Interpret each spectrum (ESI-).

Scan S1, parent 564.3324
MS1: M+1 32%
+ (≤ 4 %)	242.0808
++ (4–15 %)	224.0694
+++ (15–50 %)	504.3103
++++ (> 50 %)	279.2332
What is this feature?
Level 3: LPC 18:2 | C26H50NO7P | [M+HCOO]-. Retention 7.1 min. Energy setting: 30.
Assigned peaks: 224.0694 = C7H15NO5P- | 279.2332 = C18H31O2- | 504.3103 = C25H47NO7P- loss of C2H4O2

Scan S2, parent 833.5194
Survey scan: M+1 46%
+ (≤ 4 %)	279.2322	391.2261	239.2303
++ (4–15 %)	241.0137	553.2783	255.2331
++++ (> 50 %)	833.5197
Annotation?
Ion formula C43H78O13P-; adduct and structure open. Likely class: Glycerophospholipids. Confidence 1.00. Retention 7.9 min. Energy setting: 30.
Assigned peaks: 255.2331 = C16H31O2- | 279.2322 = C18H31O2- | 553.2783 = C25H46O11P- | 833.5197 = C43H78O13P- precursor

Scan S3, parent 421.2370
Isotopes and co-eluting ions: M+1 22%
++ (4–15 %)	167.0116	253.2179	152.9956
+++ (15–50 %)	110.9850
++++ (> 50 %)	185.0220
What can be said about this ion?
C20H38O7P-; most likely C20H39O7P as [M-H]-. No structure assigned. Likely class: Glycerophospholipids. Confidence 0.92. Retention 7.5 min. Energy setting: 30.
Chance of each structure for C20H39O7P [M-H]-: 17% CCCCCCC=CCCCCCCCC(=O)OCC(O)COP(=O)(O)OC (in silico) | 83% something else
Assigned peaks: 110.9850 = CH4O4P- | 152.9956 = C3H6O5P- | 167.0116 = C4H8O5P- | 185.0220 = C4H10O6P- | 253.2179 = C16H29O2-

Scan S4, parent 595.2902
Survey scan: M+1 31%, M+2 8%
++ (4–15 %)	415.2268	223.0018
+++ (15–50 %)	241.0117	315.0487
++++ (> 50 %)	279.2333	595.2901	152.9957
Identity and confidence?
[M-H]- of LPI 18:2, C27H49O12P (rule-based lipid annotation). Double-bond position and branching are not determined. Retention 7.0 min. Energy setting: 30.
Assigned peaks: 152.9957 = C3H6O5P- | 223.0018 = C6H8O7P- | 241.0117 = C6H10O8P- | 279.2333 = C18H31O2- | 315.0487 = C9H16O10P- | 415.2268 = C21H36O6P- | 595.2901 = C27H48O12P- precursor

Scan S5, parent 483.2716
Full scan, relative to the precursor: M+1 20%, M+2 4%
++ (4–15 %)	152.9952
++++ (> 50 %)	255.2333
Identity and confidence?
[M-H]- of LPG 16:0, C22H45O9P (rule-based lipid annotation). Retention 7.1 min. Energy setting: 30.
Assigned peaks: 152.9952 = C3H6O5P- | 255.2333 = C16H31O2-

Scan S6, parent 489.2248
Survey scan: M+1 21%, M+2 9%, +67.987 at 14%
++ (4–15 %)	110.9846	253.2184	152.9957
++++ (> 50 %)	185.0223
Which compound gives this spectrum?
C21H39NaO9P-; most likely C20H39O7P as [M-H+HCOONa]-. No structure assigned. Likely class: Glycerophospholipids. This ion alone may not settle the call. Confidence 0.90. Retention 7.3 min. Energy setting: 30.

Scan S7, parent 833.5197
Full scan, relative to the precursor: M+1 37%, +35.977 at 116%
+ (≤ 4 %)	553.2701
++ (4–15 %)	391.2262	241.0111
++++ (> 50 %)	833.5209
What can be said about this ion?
C43H78O13P-; most likely C43H79O13P as [M-H]-. No structure assigned. Likely class: Glycerophospholipids. Confidence 0.97. Retention 7.6 min. Energy setting: 30.
Assigned peaks: 241.0111 = C6H10O8P- | 833.5209 = C43H78O13P- precursor

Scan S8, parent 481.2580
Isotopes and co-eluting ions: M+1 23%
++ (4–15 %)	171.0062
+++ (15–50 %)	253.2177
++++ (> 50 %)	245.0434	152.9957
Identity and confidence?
Level 3: LPG 16:1 | C22H43O9P | [M-H]-. Retention 7.0 min. Energy setting: 30.
Assigned peaks: 152.9957 = C3H6O5P- | 171.0062 = C3H8O6P- | 245.0434 = C6H14O8P- | 253.2177 = C16H29O2-

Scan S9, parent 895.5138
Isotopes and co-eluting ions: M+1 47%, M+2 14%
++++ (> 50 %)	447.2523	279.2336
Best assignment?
Ion formula C44H81O14P2-; adduct and structure open. Likely class: Glycerophospholipids. This ion alone may not settle the call. Confidence 0.96. Retention 7.2 min. Energy setting: 30.
Assigned peaks: 279.2336 = C18H31O2-

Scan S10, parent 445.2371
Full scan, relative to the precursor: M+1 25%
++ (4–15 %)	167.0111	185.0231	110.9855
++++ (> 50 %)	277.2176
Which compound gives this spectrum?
C22H38O7P-; most likely C22H39O7P as [M-H]-. No structure assigned. Likely class: Glycerophospholipids. Confidence 0.97. Retention 7.2 min. Energy setting: 30.
Chance of each structure for C22H39O7P [M-H]-: 13% CCC=CCC=CCC=CCCCCCCCC(=O)OCC(O)COP(=O)(O)OC (in silico) | 4% CCC=CCC=CCC=CCCCCCCCC(=O)OC(CO)COP(=O)(O)OC (in silico) | 83% something else
Assigned peaks: 110.9855 = CH4O4P- | 167.0111 = C4H8O5P- | 277.2176 = C18H29O2-

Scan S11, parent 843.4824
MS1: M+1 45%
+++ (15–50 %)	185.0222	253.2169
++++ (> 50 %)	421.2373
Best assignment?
Ion formula C40H77O14P2-; adduct and structure open. Likely class: Glycerophospholipids. This ion alone may not settle the call. Confidence 0.95. Retention 7.4 min. Energy setting: 30.
Assigned peaks: 185.0222 = C4H10O6P- | 253.2169 = C16H29O2-

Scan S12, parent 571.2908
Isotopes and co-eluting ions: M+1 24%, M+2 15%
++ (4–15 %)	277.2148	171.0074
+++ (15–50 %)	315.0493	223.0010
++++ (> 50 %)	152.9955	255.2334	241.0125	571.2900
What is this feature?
Fragments are those of a lysophosphatidylinositol. Mass fits LPI 16:0, C25H49O12P, as [M-H]-. The spectrum gives chain length, not branching or attachment site. Retention 7.1 min. Energy setting: 30.
Assigned peaks: 152.9955 = C3H6O5P- | 223.0010 = C6H8O7P- | 241.0125 = C6H10O8P- | 255.2334 = C16H31O2- | 315.0493 = C9H16O10P- | 571.2900 = C25H48O12P- precursor

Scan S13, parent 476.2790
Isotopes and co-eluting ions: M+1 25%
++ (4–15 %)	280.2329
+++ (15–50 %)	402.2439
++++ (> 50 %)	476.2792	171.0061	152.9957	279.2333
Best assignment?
Ion formula C23H43NO7P-; adduct and structure open. Likely class: Glycerophospholipids. Confidence 0.98. Retention 7.1 min. Energy setting: 30.
Assigned peaks: 152.9957 = C3H6O5P- | 171.0061 = C3H8O6P- | 279.2333 = C18H31O2- | 476.2792 = C23H43NO7P- precursor

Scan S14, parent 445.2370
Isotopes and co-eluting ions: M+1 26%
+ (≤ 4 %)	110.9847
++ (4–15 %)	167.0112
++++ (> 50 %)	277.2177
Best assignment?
C22H38O7P-; most likely C22H39O7P as [M-H]-. No structure assigned. Likely class: Glycerophospholipids. Confidence 0.97. Retention 7.2 min. Energy setting: 30.
Chance of each structure for C22H39O7P [M-H]-: 13% CCC=CCC=CCC=CCCCCCCCC(=O)OCC(O)COP(=O)(O)OC (in silico) | 4% CCC=CCC=CCC=CCCCCCCCC(=O)OC(CO)COP(=O)(O)OC (in silico) | 83% something else
Assigned peaks: 167.0112 = C4H8O5P- | 277.2177 = C18H29O2-

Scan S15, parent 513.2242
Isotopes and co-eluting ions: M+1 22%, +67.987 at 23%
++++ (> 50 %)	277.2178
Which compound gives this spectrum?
C23H39NaO9P-; most likely C22H39O7P as [M-H+HCOONa]-. No structure assigned. Likely class: Glycerophospholipids. This ion alone may not settle the call. Confidence 0.91. Retention 6.8 min. Energy setting: 30.
Assigned peaks: 277.2178 = C18H29O2-

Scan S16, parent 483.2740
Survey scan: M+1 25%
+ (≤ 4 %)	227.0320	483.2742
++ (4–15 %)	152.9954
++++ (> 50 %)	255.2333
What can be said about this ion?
Level 3: LPG 16:0 | C22H45O9P | [M-H]-. Retention 7.3 min. Energy setting: 30.
Assigned peaks: 152.9954 = C3H6O5P- | 255.2333 = C16H31O2- | 483.2742 = C22H44O9P- precursor

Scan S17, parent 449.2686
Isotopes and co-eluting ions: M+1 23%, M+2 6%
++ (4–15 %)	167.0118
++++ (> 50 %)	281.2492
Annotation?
C22H42O7P-; most likely C22H43O7P as [M-H]-. No structure assigned. Likely class: Glycerophospholipids. Confidence 0.99. Retention 8.0 min. Energy setting: 30.
Chance of each structure for C22H43O7P [M-H]-: 47% CCCCCCCCC=CCCCCCCCC(=O)OCC(O)COP(=O)(O)OC | 17% CCCCCCCCC=CCCCCCCCC(=O)OC(CO)COP(=O)(O)OC | 4% (2-methoxy-3-phosphonooxypropyl) (Z)-octadec-9-enoate, CCCCCCCCC=CCCCCCCCC(=O)OCC(COP(=O)(O)O)OC | 32% something else
Assigned peaks: 167.0118 = C4H8O5P- | 281.2492 = C18H33O2-

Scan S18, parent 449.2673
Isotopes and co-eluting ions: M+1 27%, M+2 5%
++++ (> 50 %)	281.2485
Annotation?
C22H42O7P-; most likely C22H43O7P as [M-H]-. No structure assigned. Likely class: Glycerophospholipids. Confidence 0.99. Retention 7.7 min. Energy setting: 30.
Chance of each structure for C22H43O7P [M-H]-: 47% CCCCCCCCC=CCCCCCCCC(=O)OCC(O)COP(=O)(O)OC | 17% CCCCCCCCC=CCCCCCCCC(=O)OC(CO)COP(=O)(O)OC | 4% (2-methoxy-3-phosphonooxypropyl) (Z)-octadec-9-enoate, CCCCCCCCC=CCCCCCCCC(=O)OCC(COP(=O)(O)O)OC | 32% something else
Assigned peaks: 281.2485 = C18H33O2-

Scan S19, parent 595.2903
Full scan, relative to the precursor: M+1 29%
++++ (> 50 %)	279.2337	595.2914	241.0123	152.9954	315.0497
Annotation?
Ion formula C27H48O12P-; adduct and structure open. Likely class: Glycerophospholipids. Confidence 1.00. Retention 7.1 min. Energy setting: 30.
Assigned peaks: 152.9954 = C3H6O5P- | 241.0123 = C6H10O8P- | 279.2337 = C18H31O2- | 595.2914 = C27H48O12P- precursor

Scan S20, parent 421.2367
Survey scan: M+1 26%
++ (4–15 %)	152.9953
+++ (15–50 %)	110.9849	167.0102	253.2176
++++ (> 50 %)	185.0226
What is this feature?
C20H38O7P-; most likely C20H39O7P as [M-H]-. No structure assigned. Likely class: Glycerophospholipids. Confidence 0.91. Retention 7.7 min. Energy setting: 30.
Chance of each structure for C20H39O7P [M-H]-: 17% CCCCCCC=CCCCCCCCC(=O)OCC(O)COP(=O)(O)OC (in silico) | 83% something else
Assigned peaks: 110.9849 = CH4O4P- | 152.9953 = C3H6O5P- | 185.0226 = C4H10O6P- | 253.2176 = C16H29O2-

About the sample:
Source: Ipomoea batatas
MS platform: Shimadzu LCMS-9030
Material: leaves
Strain: Atacama
Method: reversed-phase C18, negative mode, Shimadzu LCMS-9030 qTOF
Extract: 80% methanol
Sample metadata: number: 2
Data set: Metabolomic profiles of sweet potato (Ipomoea batatas) cultivars: Insights into biochemical differences
